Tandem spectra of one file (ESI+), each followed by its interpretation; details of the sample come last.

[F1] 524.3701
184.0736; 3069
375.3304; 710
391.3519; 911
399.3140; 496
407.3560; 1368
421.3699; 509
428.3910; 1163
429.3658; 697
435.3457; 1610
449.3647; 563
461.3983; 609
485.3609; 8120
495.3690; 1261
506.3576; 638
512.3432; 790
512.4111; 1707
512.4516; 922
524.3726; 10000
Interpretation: Lipid: LPC 18:0 (C26H54NO7P, [M+H]+). Branching and the place of the chain on the backbone are not determined. tR 5.1 min.
Fragment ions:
  m/z 184.0736 C5H15NO4P+
  m/z 485.3609 C24H54O7P+
  m/z 506.3576 C26H53NO6P+
  m/z 524.3726 C26H55NO7P+ precursor

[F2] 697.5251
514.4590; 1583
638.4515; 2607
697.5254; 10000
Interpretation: Lipid SM 32:1;O2 (C37H75N2O6P, [M+Na]+); chains and positions are not fixed. tR 5.2 min.
Fragment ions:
  m/z 638.4515 C34H66NNaO6P+
  m/z 697.5254 C37H75N2NaO6P+ precursor

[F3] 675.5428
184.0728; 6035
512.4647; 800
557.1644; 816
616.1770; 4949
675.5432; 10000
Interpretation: Fragments are those of a sphingomyelin. Mass fits SM 32:1;O2, C37H75N2O6P, as [M+H]+. Sum composition; the individual chains are not resolved. tR 5.3 min.
Fragment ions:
  m/z 184.0728 C5H15NO4P+
  m/z 675.5432 C37H76N2O6P+ precursor

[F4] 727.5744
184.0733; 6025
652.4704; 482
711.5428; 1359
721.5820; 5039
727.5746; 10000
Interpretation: Level 3: SM 36:3;O2 | C41H79N2O6P | [M+H]+. Only the total of carbons and double bonds is known. tR 5.6 min.
Fragment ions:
  m/z 184.0733 C5H15NO4P+
  m/z 711.5428 C40H76N2O6P+
  m/z 727.5746 C41H80N2O6P+ precursor

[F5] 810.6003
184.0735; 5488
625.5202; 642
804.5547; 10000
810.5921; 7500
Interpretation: Lipid: PC 38:4 (C46H84NO8P, [M+H]+). Only the total of carbons and double bonds is known. tR 5.6 min.
Fragment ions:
  m/z 184.0735 C5H15NO4P+
  m/z 810.5921 C46H85NO8P+ precursor

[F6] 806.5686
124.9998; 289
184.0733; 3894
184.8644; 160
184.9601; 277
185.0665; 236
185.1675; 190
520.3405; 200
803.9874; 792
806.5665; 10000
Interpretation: PC 38:6, C46H80NO8P, [M+H]+; phosphatidylcholine by its class-specific fragments. tR 5.9 min.
Fragment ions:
  m/z 124.9998 C2H6O4P+
  m/z 184.0733 C5H15NO4P+
  m/z 520.3405 C26H51NO7P+
  m/z 806.5665 C46H81NO8P+ precursor

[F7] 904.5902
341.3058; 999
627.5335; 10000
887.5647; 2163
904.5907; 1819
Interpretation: Fragments are those of a phosphatidylinositol. Mass fits PI 38:4, C47H83O13P, as [M+NH4]+. Only the total of carbons and double bonds is known. tR 5.9 min.
Fragment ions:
  m/z 341.3058 C21H41O3+
  m/z 627.5335 C41H71O4+
  m/z 887.5647 C47H84O13P+
  m/z 904.5907 C47H87NO13P+ precursor

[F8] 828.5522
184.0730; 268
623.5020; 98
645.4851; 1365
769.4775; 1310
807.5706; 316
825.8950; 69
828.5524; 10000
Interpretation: Likely formula C46H80NO8P ([M+Na]+, ion C46H80NNaO8P+). Class: Glycerophospholipids. tR 6.0 min.
Fragment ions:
  m/z 769.4775 C43H71NaO8P+
  m/z 828.5524 C46H80NNaO8P+ precursor

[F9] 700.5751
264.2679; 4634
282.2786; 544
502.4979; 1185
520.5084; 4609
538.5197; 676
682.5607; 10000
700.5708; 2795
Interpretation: Level 3: HexCer 18:1;O2/16:0 | C40H77NO8 | [M+H]+. Double-bond positions are not determined. tR 6.2 min.
Fragment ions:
  m/z 264.2679 C18H34N+
  m/z 282.2786 C18H36NO+
  m/z 502.4979 C34H64NO+
  m/z 520.5084 C34H66NO2+
  m/z 538.5197 C34H68NO3+
  m/z 682.5607 C40H76NO7+
  m/z 700.5708 C40H78NO8+ precursor

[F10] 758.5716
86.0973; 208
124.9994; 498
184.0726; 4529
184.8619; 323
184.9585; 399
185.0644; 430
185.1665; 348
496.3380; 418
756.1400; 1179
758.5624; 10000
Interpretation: Level 3: PC 34:2 | C42H80NO8P | [M+H]+. tR 6.3 min.
Fragment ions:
  m/z 86.0973 C5H12N+
  m/z 124.9994 C2H6O4P+
  m/z 184.0726 C5H15NO4P+
  m/z 496.3380 C24H51NO7P+
  m/z 758.5624 C42H81NO8P+ precursor

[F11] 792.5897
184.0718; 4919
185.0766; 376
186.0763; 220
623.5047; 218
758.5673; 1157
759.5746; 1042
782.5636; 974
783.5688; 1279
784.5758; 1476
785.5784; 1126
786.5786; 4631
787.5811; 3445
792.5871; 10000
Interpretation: ether phosphatidylcholine; PC O-38:6; C46H82NO7P; [M+H]+. tR 6.3 min.
Fragment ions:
  m/z 184.0718 C5H15NO4P+
  m/z 792.5871 C46H83NO7P+ precursor

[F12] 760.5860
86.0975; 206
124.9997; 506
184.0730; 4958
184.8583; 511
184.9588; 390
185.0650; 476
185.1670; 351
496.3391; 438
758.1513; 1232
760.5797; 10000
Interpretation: Lipid: PC 34:1 (C42H82NO8P, [M+H]+). tR 6.7 min.
Fragment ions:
  m/z 86.0975 C5H12N+
  m/z 124.9997 C2H6O4P+
  m/z 184.0730 C5H15NO4P+
  m/z 496.3391 C24H51NO7P+
  m/z 760.5797 C42H83NO8P+ precursor

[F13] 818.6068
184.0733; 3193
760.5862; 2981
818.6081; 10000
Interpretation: ether phosphatidylcholine; PC O-40:7; C48H84NO7P; [M+H]+. Sum composition; the individual chains are not resolved. tR 6.7 min.
Fragment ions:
  m/z 184.0733 C5H15NO4P+
  m/z 818.6081 C48H85NO7P+ precursor

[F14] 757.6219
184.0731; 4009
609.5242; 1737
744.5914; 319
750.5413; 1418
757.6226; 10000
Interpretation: Lipid: SM 38:2;O2 (C43H85N2O6P, [M+H]+). Only the total of carbons and double bonds is known. tR 6.7 min.
Fragment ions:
  m/z 184.0731 C5H15NO4P+
  m/z 757.6226 C43H86N2O6P+ precursor

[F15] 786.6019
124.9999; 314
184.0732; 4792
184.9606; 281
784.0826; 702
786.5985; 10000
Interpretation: PC 36:2, C44H84NO8P, [M+H]+; phosphatidylcholine by its class-specific fragments. Sum composition; the individual chains are not resolved. tR 6.9 min.
Fragment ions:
  m/z 124.9999 C2H6O4P+
  m/z 184.0732 C5H15NO4P+
  m/z 786.5985 C44H85NO8P+ precursor

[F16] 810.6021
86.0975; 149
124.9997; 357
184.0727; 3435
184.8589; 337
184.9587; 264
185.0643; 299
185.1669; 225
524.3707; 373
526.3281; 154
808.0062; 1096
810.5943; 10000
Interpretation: [M+H]+ of PC 38:4, C46H84NO8P (rule-based lipid annotation). tR 6.9 min.
Fragment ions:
  m/z 86.0975 C5H12N+
  m/z 124.9997 C2H6O4P+
  m/z 184.0727 C5H15NO4P+
  m/z 524.3707 C26H55NO7P+
  m/z 526.3281 C28H49NO6P+
  m/z 810.5943 C46H85NO8P+ precursor

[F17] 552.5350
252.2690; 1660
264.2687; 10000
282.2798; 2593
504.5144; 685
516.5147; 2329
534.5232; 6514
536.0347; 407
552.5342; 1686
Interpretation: Level 3: Cer 18:1;O2/17:0 | C35H69NO3 | [M+H]+. Double-bond positions are not determined. tR 7.2 min.
Fragment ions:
  m/z 252.2690 C17H34N+
  m/z 264.2687 C18H34N+
  m/z 282.2798 C18H36NO+
  m/z 504.5144 C34H66NO+
  m/z 516.5147 C35H66NO+
  m/z 534.5232 C35H68NO2+
  m/z 552.5342 C35H70NO3+ precursor

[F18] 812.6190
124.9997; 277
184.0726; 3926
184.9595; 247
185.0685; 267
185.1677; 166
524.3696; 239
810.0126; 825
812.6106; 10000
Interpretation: [M+H]+ of PC 38:3, C46H86NO8P (rule-based lipid annotation). Only the total of carbons and double bonds is known. tR 7.2 min.
Fragment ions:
  m/z 124.9997 C2H6O4P+
  m/z 184.0726 C5H15NO4P+
  m/z 524.3696 C26H55NO7P+
  m/z 812.6106 C46H87NO8P+ precursor

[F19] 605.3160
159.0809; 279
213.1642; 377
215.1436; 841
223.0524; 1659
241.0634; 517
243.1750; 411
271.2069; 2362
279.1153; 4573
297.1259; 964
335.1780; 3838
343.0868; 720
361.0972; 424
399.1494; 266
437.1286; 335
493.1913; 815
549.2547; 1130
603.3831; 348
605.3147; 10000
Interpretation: [M+H]+ of C33H50O6P2. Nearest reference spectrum Bis (2,4-di-tert-butylphenyl) pentaerythritol diphosphite, CC(C)(C)c1ccc(OP2OCC3(CO2)COP(Oc2ccc(C(C)(C)C)cc2C(C)(C)C)OC3)c(C(C)(C)C)c1; the fit is partial, so an isomer is as likely. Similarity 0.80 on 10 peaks. tR 7.3 min.
Fragment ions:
  m/z 159.0809 C11H11O+
  m/z 213.1642 C16H21+
  m/z 215.1436 C15H19O+
  m/z 243.1750 C17H23O+
  m/z 271.2069 C19H27O+
  m/z 335.1780 C19H28O3P+
  m/z 605.3147 C33H51O6P2+ precursor

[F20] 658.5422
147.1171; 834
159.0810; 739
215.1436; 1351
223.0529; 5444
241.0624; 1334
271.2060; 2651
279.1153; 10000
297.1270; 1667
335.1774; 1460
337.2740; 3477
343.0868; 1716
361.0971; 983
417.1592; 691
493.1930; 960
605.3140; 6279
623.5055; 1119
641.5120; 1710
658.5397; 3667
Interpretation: DG 18:2_20:4, C41H68O5, [M+NH4]+; diacylglycerol by its class-specific fragments. Chain lengths come from the fragments; sn-positions and double-bond positions are open. tR 7.3 min.
Fragment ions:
  m/z 147.1171 C11H15+
  m/z 159.0810 C11H11O+
  m/z 215.1436 C15H19O+
  m/z 271.2060 C19H27O+
  m/z 337.2740 C21H37O3+
  m/z 623.5055 C41H67O4+
  m/z 641.5120 C41H69O5+
  m/z 658.5397 C41H72NO5+ precursor

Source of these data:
Source: Mus musculus
This injection: material: plasma; treatment: maternal Mediterranean high-fat diet, no BPA; time: 10 months
Project: Metabolomics Workbench ST000670 - GNPS - Exposure to high fat diets and bisphenol
MassIVE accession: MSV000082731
